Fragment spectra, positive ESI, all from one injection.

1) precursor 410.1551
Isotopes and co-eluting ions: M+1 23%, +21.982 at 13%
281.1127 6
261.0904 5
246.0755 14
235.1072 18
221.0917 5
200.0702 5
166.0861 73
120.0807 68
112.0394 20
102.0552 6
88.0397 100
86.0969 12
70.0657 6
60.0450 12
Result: C18H24N3O8+; most likely C18H23N3O8 as [M+H]+. No structure assigned. (p = 1.00). Retention 7.9 min. CE 30.
Ranked candidates for C18H23N3O8 [M+H]+: 12% CC(=O)NC(CO)C(=O)NC(CC(=O)O)C(=O)NC(Cc1ccccc1)C(=O)O (in silico); 4% Glu-Asp-Phe, NC(CCC(=O)O)C(=O)NC(CC(=O)O)C(=O)NC(Cc1ccccc1)C(=O)O; 84% none of these
Peaks: m/z 281.1127 C13H17N2O5+; m/z 246.0755 C13H12NO4+; m/z 235.1072 C12H15N2O3+; m/z 221.0917 C11H13N2O3+; m/z 200.0702 C12H10NO2+; m/z 166.0861 C9H12NO2+; m/z 120.0807 C8H10N+; m/z 112.0394 C5H6NO2+; m/z 102.0552 C4H8NO2+; m/z 88.0397 C3H6NO2+; m/z 86.0969 C5H12N+; m/z 70.0657 C4H8N+; m/z 60.0450 C2H6NO+

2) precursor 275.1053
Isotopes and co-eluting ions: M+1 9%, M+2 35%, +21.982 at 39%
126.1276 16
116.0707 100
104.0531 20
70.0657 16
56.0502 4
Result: C11H19N2O4S+; most likely C11H18N2O4S as [M+H]+. No structure assigned. Likely class: Carboxylic acids and derivatives. (p = 0.98). Retention 7.9 min. CE 30.
Ranked candidates for C11H18N2O4S [M+H]+: 23% CSCCC(NC=O)C(=O)N1CCCC1C(=O)O (in silico); 77% none of these
Peaks: m/z 126.1276 C8H16N+; m/z 116.0707 C5H10NO2+; m/z 104.0531 C4H10NS+; m/z 70.0657 C4H8N+

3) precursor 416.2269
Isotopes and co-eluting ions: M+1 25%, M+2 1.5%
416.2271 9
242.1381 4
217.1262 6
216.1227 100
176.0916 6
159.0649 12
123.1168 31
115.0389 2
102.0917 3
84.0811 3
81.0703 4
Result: Ion formula probably C20H34NO8+. (p = 0.81). Retention 7.9 min. CE 30.
Peaks: m/z 416.2271 precursor; m/z 242.1381 C12H20NO4+; m/z 216.1227 C10H18NO4+; m/z 176.0916 C7H14NO4+; m/z 159.0649 C7H11O4+; m/z 123.1168 C9H15+

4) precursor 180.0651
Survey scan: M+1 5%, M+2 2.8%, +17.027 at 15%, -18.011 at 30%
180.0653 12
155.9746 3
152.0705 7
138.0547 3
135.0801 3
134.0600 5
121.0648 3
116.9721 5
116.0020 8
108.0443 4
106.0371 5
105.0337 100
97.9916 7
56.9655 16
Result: The ion is C9H10NO3+. Likely class: Benzene and substituted derivatives. (p = 1.00). Retention 8.0 min. CE 30.
Peaks: m/z 180.0653 precursor; m/z 152.0705 C8H10NO2+; m/z 134.0600 C8H8NO+; m/z 108.0443 C6H6NO+; m/z 105.0337 C7H5O+

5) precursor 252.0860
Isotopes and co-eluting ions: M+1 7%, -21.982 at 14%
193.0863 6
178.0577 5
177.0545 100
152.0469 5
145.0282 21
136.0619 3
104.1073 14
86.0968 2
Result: The ion is C12H14NO5+. (p = 0.99). Retention 8.0 min. CE 30.
Peaks: m/z 193.0863 C11H13O3+; m/z 177.0545 C10H9O3+; m/z 145.0282 C9H5O2+

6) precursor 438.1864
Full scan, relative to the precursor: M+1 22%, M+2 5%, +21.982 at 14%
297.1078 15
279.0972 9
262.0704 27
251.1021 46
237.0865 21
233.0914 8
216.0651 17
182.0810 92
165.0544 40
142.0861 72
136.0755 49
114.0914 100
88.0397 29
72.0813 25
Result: C20H28N3O8+; most likely C20H27N3O8 as [M+H]+. No structure assigned. Likely class: Polypeptides. (p = 0.96). Retention 8.0 min. CE 30.
Ranked candidates for C20H27N3O8 [M+H]+: 22% CC(=O)NC(C(=O)NC(CC(=O)O)C(=O)NC(Cc1ccc(O)cc1)C(=O)O)C(C)C (in silico); 78% none of these
Peaks: m/z 297.1078 C13H17N2O6+; m/z 279.0972 C13H15N2O5+; m/z 262.0704 C13H12NO5+; m/z 251.1021 C12H15N2O4+; m/z 237.0865 C11H13N2O4+; m/z 233.0914 C12H13N2O3+; m/z 216.0651 C12H10NO3+; m/z 182.0810 C9H12NO3+; m/z 165.0544 C9H9O3+; m/z 142.0861 C7H12NO2+; m/z 136.0755 C8H10NO+; m/z 114.0914 C6H12NO+; m/z 88.0397 C3H6NO2+; m/z 72.0813 C4H10N+

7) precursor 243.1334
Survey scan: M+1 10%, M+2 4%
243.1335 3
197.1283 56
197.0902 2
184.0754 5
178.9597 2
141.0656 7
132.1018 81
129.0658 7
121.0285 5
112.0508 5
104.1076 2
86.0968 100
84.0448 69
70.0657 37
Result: The ion is C11H19N2O4+. Likely class: Carboxylic acids and derivatives. (p = 1.00). Retention 8.0 min. CE 30.
Peaks: m/z 243.1335 precursor; m/z 197.1283 C10H17N2O2+; m/z 141.0656 C6H9N2O2+; m/z 132.1018 C6H14NO2+; m/z 129.0658 C5H9N2O2+; m/z 121.0285 C7H5O2+; m/z 86.0968 C5H12N+; m/z 84.0448 C4H6NO+; m/z 70.0657 C4H8N+

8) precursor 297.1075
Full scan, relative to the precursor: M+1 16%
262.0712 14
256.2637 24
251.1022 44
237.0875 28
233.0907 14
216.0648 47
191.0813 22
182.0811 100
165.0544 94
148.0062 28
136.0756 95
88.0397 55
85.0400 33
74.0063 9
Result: The ion is C13H17N2O6+. Likely class: Carboxylic acids and derivatives. (p = 1.00). Retention 8.0 min. CE 30.
Peaks: m/z 262.0712 C13H12NO5+; m/z 251.1022 C12H15N2O4+; m/z 237.0875 C11H13N2O4+; m/z 216.0648 C12H10NO3+; m/z 191.0813 C10H11N2O2+; m/z 182.0811 C9H12NO3+; m/z 165.0544 C9H9O3+; m/z 136.0756 C8H10NO+; m/z 88.0397 C3H6NO2+; m/z 85.0400 C3H5N2O+

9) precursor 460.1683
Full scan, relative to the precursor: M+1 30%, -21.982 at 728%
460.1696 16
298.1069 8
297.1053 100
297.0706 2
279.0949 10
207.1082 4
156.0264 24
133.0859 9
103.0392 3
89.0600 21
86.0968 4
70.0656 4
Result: C20H27N3NaO8+; most likely C20H27N3O8 as [M+Na]+. No structure assigned. Likely class: Polypeptides. Another ion of the same compound would help confirm this. (p = 0.91). Retention 8.0 min. CE 30.
Peaks: m/z 460.1696 precursor; m/z 297.1053 C11H18N2NaO6+; m/z 279.0949 C11H16N2NaO5+; m/z 156.0264 C4H7NNaO4+; m/z 133.0859 C6H13O3+; m/z 89.0600 C4H9O2+; m/z 86.0968 C5H12N+; m/z 70.0656 C4H8N+

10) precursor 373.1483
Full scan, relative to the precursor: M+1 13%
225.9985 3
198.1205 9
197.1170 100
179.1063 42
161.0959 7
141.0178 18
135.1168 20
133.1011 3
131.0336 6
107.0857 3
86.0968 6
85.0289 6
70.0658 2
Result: C17H25O9+; most likely C17H24O9 as [M+H]+. No structure assigned. (p = 0.98). Retention 8.0 min. CE 30.
Ranked candidates for C17H24O9 [M+H]+: 18% CC1(C)CC(OC2OC(C(=O)O)C(O)C(O)C2O)CC2(C)OC(=O)C=C12 (in silico); 82% none of these
Peaks: m/z 197.1170 C11H17O3+; m/z 179.1063 C11H15O2+; m/z 161.0959 C11H13O+; m/z 141.0178 C6H5O4+; m/z 135.1168 C10H15+; m/z 131.0336 C5H7O4+; m/z 85.0289 C4H5O2+

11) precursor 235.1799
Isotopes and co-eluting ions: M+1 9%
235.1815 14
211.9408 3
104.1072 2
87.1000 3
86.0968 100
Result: C14H23N2O+; most likely C14H22N2O as [M+H]+. No structure assigned. Likely class: Benzene and substituted derivatives. (p = 0.96). Retention 8.1 min. CE 30.
Peaks: m/z 235.1815 precursor; m/z 86.0968 C5H12N+

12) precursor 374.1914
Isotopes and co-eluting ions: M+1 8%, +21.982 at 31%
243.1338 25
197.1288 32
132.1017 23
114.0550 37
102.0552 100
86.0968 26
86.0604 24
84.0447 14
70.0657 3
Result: C16H28N3O7+; most likely C16H27N3O7 as [M+H]+. No structure assigned. (p = 0.98). Retention 8.2 min. CE 30.
Peaks: m/z 243.1338 C11H19N2O4+; m/z 197.1288 C10H17N2O2+; m/z 132.1017 C6H14NO2+; m/z 114.0550 C5H8NO2+; m/z 102.0552 C4H8NO2+; m/z 86.0968 C5H12N+; m/z 86.0604 C4H8NO+; m/z 84.0447 C4H6NO+

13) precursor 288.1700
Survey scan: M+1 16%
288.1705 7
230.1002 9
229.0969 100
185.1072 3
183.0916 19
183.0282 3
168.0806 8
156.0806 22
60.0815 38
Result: Ion formula probably C16H22N3O2+. (p = 0.59). Retention 8.2 min. CE 30.
Ranked candidates for C16H22N3O2 [M]+: 20% C[N+](C)(C)CC1NC(C(=O)O)Cc2c1[nH]c1ccccc21 (in silico); 80% none of these
Peaks: m/z 288.1705 precursor; m/z 229.0969 C13H13N2O2+; m/z 183.0916 C12H11N2+; m/z 168.0806 C12H10N+; m/z 156.0806 C11H10N+; m/z 60.0815 C3H10N+

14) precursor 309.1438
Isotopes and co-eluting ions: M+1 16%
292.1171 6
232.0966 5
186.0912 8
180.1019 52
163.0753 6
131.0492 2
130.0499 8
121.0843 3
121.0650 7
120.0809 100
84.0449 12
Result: C15H21N2O5+; most likely C15H20N2O5 as [M+H]+. No structure assigned. Likely class: Carboxylic acids and derivatives. (p = 1.00). Retention 8.2 min. CE 30.
Ranked candidates for C15H20N2O5 [M+H]+: 23% COC(=O)C(Cc1ccccc1)NC(=O)CCC(N)C(=O)O (in silico); 77% none of these
Peaks: m/z 292.1171 C15H18NO5+; m/z 232.0966 C13H14NO3+; m/z 186.0912 C12H12NO+; m/z 180.1019 C10H14NO2+; m/z 163.0753 C10H11O2+; m/z 130.0499 C5H8NO3+; m/z 121.0650 C8H9O+; m/z 120.0809 C8H10N+; m/z 84.0449 C4H6NO+

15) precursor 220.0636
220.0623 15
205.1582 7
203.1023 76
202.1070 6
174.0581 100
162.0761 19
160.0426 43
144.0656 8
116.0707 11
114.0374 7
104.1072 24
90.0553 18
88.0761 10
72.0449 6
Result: C8H14NO4S+; most likely C8H13NO4S as [M+H]+. No structure assigned. Likely class: Carboxylic acids and derivatives. (p = 0.98). Retention 8.3 min. CE 30.
Peaks: m/z 220.0623 precursor; m/z 174.0581 C7H12NO2S+; m/z 162.0761 C6H12NO4+; m/z 160.0426 C6H10NO2S+; m/z 144.0656 C6H10NO3+; m/z 116.0707 C5H10NO2+; m/z 114.0374 C5H8NS+; m/z 104.1072 C5H14NO+; m/z 90.0553 C3H8NO2+; m/z 88.0761 C4H10NO+; m/z 72.0449 C3H6NO+

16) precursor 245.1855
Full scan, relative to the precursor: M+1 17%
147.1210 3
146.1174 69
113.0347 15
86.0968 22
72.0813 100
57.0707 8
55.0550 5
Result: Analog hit: Valylproline | CC(C)C(N)C(=O)N1CCCC1C(=O)O | [M+H]+ | delta +30.0470 | +C2H6. Likely C12H24N2O3, observed as [M+H]+. Treat the relationship as a lead only. Retention 8.4 min. CE 30.
Peaks: m/z 146.1174 C7H16NO2+; m/z 86.0968 C5H12N+; m/z 72.0813 C4H10N+; m/z 55.0550 C4H7+

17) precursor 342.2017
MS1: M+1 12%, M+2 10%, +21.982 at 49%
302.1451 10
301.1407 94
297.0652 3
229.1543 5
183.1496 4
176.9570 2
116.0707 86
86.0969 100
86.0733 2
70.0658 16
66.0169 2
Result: C16H28N3O5+; most likely C16H27N3O5 as [M+H]+. No structure assigned. (p = 0.94). Retention 8.5 min. CE 30.
Peaks: m/z 229.1543 C11H21N2O3+; m/z 116.0707 C5H10NO2+; m/z 86.0969 C5H12N+; m/z 70.0658 C4H8N+

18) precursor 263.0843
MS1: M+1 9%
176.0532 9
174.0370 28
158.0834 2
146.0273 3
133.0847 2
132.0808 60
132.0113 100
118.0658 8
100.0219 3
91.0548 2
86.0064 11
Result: The ion is C13H15N2O2S+. Likely class: Carboxylic acids and derivatives. (p = 0.98). Retention 8.5 min. CE 30.
Peaks: m/z 176.0532 C10H10NS+; m/z 174.0370 C10H8NS+; m/z 132.0808 C9H10N+; m/z 132.0113 C4H6NO2S+; m/z 118.0658 C8H8N+; m/z 86.0064 C3H4NS+

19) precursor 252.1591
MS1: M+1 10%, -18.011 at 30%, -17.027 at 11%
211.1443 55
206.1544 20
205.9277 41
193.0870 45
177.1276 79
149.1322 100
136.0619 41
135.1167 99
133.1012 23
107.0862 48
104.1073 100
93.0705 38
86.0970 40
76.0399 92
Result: The ion is C14H22NO3+. Likely class: Carboxylic acids and derivatives. (p = 1.00). Retention 8.5 min. CE 30.
Peaks: m/z 206.1544 C13H20NO+; m/z 193.0870 C11H13O3+; m/z 177.1276 C12H17O+; m/z 149.1322 C11H17+; m/z 135.1167 C10H15+; m/z 133.1012 C10H13+; m/z 107.0862 C8H11+; m/z 104.1073 C5H14NO+; m/z 93.0705 C7H9+; m/z 86.0970 C5H12N+; m/z 76.0399 C2H6NO2+

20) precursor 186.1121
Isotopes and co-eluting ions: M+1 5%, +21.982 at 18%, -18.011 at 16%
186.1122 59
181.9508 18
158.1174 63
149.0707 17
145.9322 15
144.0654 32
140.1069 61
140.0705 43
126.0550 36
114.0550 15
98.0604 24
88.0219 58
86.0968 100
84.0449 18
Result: The ion is C9H16NO3+. (p = 0.98). Retention 8.6 min. CE 30.
Peaks: m/z 186.1122 precursor; m/z 158.1174 C8H16NO2+; m/z 144.0654 C6H10NO3+; m/z 140.1069 C8H14NO+; m/z 140.0705 C7H10NO2+; m/z 126.0550 C6H8NO2+; m/z 114.0550 C5H8NO2+; m/z 98.0604 C5H8NO+; m/z 86.0968 C5H12N+; m/z 84.0449 C4H6NO+

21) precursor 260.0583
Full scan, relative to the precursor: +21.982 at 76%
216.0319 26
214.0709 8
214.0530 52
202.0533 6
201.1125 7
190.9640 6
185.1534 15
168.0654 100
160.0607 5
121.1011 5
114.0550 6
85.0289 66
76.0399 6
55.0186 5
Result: Ion formula probably C10H14NO5S+. (p = 0.66). Retention 8.7 min. CE 30.
Peaks: m/z 216.0319 C8H10NO4S+; m/z 214.0709 C9H12NO5+; m/z 214.0530 C9H12NO3S+; m/z 202.0533 C8H12NO3S+; m/z 168.0654 C8H10NO3+; m/z 160.0607 C6H10NO4+; m/z 121.1011 C9H13+; m/z 114.0550 C5H8NO2+; m/z 85.0289 C4H5O2+; m/z 76.0399 C2H6NO2+; m/z 55.0186 C3H3O+

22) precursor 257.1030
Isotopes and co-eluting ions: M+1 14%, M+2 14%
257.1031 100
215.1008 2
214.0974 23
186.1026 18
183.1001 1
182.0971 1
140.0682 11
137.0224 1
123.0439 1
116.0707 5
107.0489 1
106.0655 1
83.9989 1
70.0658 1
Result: C13H13N4O2+; most likely C13H12N4O2 as [M+H]+. No structure assigned. Likely class: Pteridines and derivatives. (p = 0.97). Retention 8.7 min. CE 30.
Ranked candidates for C13H12N4O2 [M+H]+: 44% Lumiflavin, Cc1cc2nc3c(O)nc(=O)nc-3n(C)c2cc1C; 56% none of these
Peaks: m/z 257.1031 precursor; m/z 214.0974 C12H12N3O+; m/z 186.1026 C11H12N3+; m/z 123.0439 C7H7O2+; m/z 107.0489 C7H7O+; m/z 106.0655 C7H8N+; m/z 70.0658 C4H8N+

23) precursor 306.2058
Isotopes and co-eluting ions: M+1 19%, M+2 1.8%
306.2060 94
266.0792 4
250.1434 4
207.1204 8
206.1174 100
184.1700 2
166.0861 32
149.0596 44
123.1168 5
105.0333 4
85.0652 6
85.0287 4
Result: C18H28NO3+; most likely C18H27NO3 as [M+H]+. No structure assigned. Likely class: Benzene and substituted derivatives. (p = 0.99). Retention 8.7 min. CE 30.
Ranked candidates for C18H27NO3 [M+H]+: 20% CC1(C)CC(O)CC(C)(C)N1CCOC(=O)c1ccccc1 (in silico); 80% none of these
Peaks: m/z 306.2060 precursor; m/z 250.1434 C14H20NO3+; m/z 206.1174 C12H16NO2+; m/z 166.0861 C9H12NO2+; m/z 149.0596 C9H9O2+; m/z 123.1168 C9H15+; m/z 105.0333 C7H5O+; m/z 85.0652 C5H9O+

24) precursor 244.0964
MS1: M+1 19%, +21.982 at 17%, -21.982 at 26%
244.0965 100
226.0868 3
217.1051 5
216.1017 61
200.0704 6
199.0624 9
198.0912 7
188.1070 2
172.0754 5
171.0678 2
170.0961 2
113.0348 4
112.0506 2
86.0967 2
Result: C14H14NO3+; most likely C14H13NO3 as [M+H]+. No structure assigned. (p = 0.97). Retention 8.7 min. CE 30.
Ranked candidates for C14H13NO3 [M+H]+: 21% 9-(2-hydroxyethyl)carbazole-3,6-diol, OCCn1c2ccc(O)cc2c2cc(O)ccc21; 14% 9-(2-hydroxyethyl)carbazole-2,7-diol, OCCn1c2cc(O)ccc2c2ccc(O)cc21; 11% 9-(2-hydroxyethyl)carbazole-2,3-diol, OCCn1c2ccccc2c2cc(O)c(O)cc21; 5% 9-(2-hydroxyethyl)carbazole-3,4-diol, OCCn1c2ccccc2c2c(O)c(O)ccc21; 3% 9-(2-hydroxyethyl)carbazole-4,5-diol, OCCn1c2cccc(O)c2c2c(O)cccc21; 46% none of these
Peaks: m/z 244.0965 precursor; m/z 226.0868 C14H12NO2+; m/z 216.1017 C13H14NO2+; m/z 200.0704 C12H10NO2+; m/z 199.0624 C12H9NO2+•; m/z 198.0912 C13H12NO+; m/z 172.0754 C11H10NO+

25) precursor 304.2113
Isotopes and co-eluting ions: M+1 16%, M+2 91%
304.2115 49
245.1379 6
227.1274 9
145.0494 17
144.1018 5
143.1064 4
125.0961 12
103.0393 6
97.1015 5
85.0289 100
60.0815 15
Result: Level 3: CAR 8:0;O | C15H29NO5 | [M+H]+. Retention 8.7 min. CE 30.
Peaks: m/z 304.2115 precursor; m/z 245.1379 C12H21O5+; m/z 227.1274 C12H19O4+; m/z 145.0494 C6H9O4+; m/z 144.1018 C7H14NO2+; m/z 125.0961 C8H13O+; m/z 103.0393 C4H7O3+; m/z 97.1015 C7H13+; m/z 85.0289 C4H5O2+; m/z 60.0815 C3H10N+

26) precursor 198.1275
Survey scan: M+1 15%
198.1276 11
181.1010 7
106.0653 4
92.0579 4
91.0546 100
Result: The ion is C14H16N+. Likely class: Benzene and substituted derivatives. (p = 1.00). Retention 8.8 min. CE 30.
Peaks: m/z 198.1276 precursor; m/z 181.1010 C14H13+; m/z 106.0653 C7H8N+; m/z 91.0546 C7H7+

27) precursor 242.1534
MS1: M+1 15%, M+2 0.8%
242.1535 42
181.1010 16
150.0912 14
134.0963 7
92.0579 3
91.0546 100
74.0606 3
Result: The ion is C16H20NO+. Likely class: Benzene and substituted derivatives. (p = 1.00). Retention 8.8 min. CE 30.
Peaks: m/z 242.1535 precursor; m/z 181.1010 C14H13+; m/z 150.0912 C9H12NO+; m/z 134.0963 C9H12N+; m/z 91.0546 C7H7+

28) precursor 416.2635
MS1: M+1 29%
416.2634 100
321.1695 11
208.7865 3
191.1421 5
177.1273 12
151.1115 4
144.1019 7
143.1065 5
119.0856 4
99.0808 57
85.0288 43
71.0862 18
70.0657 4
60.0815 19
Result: The ion is best explained as C21H38NO7+. Retention 8.8 min. CE 30.
Peaks: m/z 416.2634 precursor; m/z 321.1695 C18H25O5+; m/z 177.1273 C12H17O+; m/z 151.1115 C10H15O+; m/z 143.1065 C8H15O2+; m/z 119.0856 C9H11+; m/z 99.0808 C6H11O+; m/z 85.0288 C4H5O2+; m/z 71.0862 C5H11+

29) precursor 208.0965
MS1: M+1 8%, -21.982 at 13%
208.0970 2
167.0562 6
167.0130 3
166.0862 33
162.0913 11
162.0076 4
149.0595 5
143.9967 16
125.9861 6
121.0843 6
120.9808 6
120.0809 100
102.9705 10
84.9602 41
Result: [M+H]+ of C11H13NO3: N-acetylphenylalanine, CC(=O)NC(Cc1ccccc1)C(=O)O. Likely class: Carboxylic acids and derivatives. (p = 0.93). Retention 9.0 min. CE 30.
Ranked candidates for C11H13NO3 [M+H]+: 93% N-acetylphenylalanine, CC(=O)NC(Cc1ccccc1)C(=O)O; 7% none of these
Peaks: m/z 208.0970 precursor; m/z 166.0862 C9H12NO2+; m/z 162.0913 C10H12NO+; m/z 149.0595 C9H9O2+ (piece *C(Cc1ccccc1)C(=O)O); m/z 120.0809 C8H10N+ phenylalanine immonium

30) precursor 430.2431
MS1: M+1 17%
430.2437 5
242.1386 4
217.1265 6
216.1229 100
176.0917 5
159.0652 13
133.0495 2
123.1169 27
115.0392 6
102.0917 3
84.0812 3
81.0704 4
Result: The ion is C21H36NO8+. Likely class: Carboxylic acids and derivatives. (p = 0.99). Retention 9.0 min. CE 30.
Peaks: m/z 430.2437 precursor; m/z 242.1386 C12H20NO4+; m/z 216.1229 C10H18NO4+; m/z 176.0917 C7H14NO4+; m/z 159.0652 C7H11O4+; m/z 123.1169 C9H15+; m/z 115.0392 C5H7O3+; m/z 81.0704 C6H9+

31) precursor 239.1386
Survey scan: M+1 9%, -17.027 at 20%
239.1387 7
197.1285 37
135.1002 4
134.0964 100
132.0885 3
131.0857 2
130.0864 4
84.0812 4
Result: C12H19N2O3+; most likely C12H18N2O3 as [M+H]+. No structure assigned. Likely class: Carboxylic acids and derivatives. (p = 0.99). Retention 9.0 min. CE 30.
Ranked candidates for C12H18N2O3 [M+H]+: 13% CC(=O)NC(CCCCn1cccc1)C(=O)O (in silico); 6% CC(=O)c1cccn1CCCCC(N)C(=O)O (in silico); 81% none of these
Peaks: m/z 239.1387 precursor; m/z 197.1285 C10H17N2O2+; m/z 134.0964 C9H12N+; m/z 130.0864 C6H12NO2+

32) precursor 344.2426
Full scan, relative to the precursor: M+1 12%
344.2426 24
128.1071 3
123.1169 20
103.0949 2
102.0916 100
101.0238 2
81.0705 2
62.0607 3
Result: C18H34NO5+; most likely C18H33NO5 as [M+H]+. No structure assigned. Likely class: Fatty Acyls. (p = 0.97). Retention 9.0 min. CE 30.
Ranked candidates for C18H33NO5 [M+H]+: 7% CCCOC(=O)CCC(=O)OC1CC(C)(C)N(CCO)C(C)(C)C1 (in silico); 4% CC(C)OC(=O)CCC(=O)OC1CC(C)(C)N(CCO)C(C)(C)C1 (in silico); 89% none of these
Peaks: m/z 344.2426 precursor; m/z 123.1169 C9H15+; m/z 102.0916 C5H12NO+

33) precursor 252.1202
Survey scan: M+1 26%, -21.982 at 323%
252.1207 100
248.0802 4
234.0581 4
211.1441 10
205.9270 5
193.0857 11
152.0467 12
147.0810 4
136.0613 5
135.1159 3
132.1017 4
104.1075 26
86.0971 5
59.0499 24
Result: The ion is C11H19NNaO4+. Likely class: Carboxylic acids and derivatives. Another ion of the same compound would help confirm this. (p = 0.98). Retention 9.1 min. CE 30.
Peaks: m/z 252.1207 precursor; m/z 193.0857 C11H13O3+; m/z 147.0810 C10H11O+; m/z 136.0613 C4H10NO4+; m/z 132.1017 C6H14NO2+; m/z 104.1075 C5H14NO+; m/z 86.0971 C5H12N+; m/z 59.0499 C3H7O+

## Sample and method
Organism or sample type: Mus musculus
Mass spectrometer: Thermo Q Exactive Orbitrap
Study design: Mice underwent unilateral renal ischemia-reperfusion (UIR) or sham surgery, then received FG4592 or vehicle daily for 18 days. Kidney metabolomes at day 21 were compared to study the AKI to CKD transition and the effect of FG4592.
Method: positive mode
Material: kidney
Treatment: unilateral ischemia-reperfusion (UIR)
Time: day 21 after surgery
Strain: C57BL/6
Dataset: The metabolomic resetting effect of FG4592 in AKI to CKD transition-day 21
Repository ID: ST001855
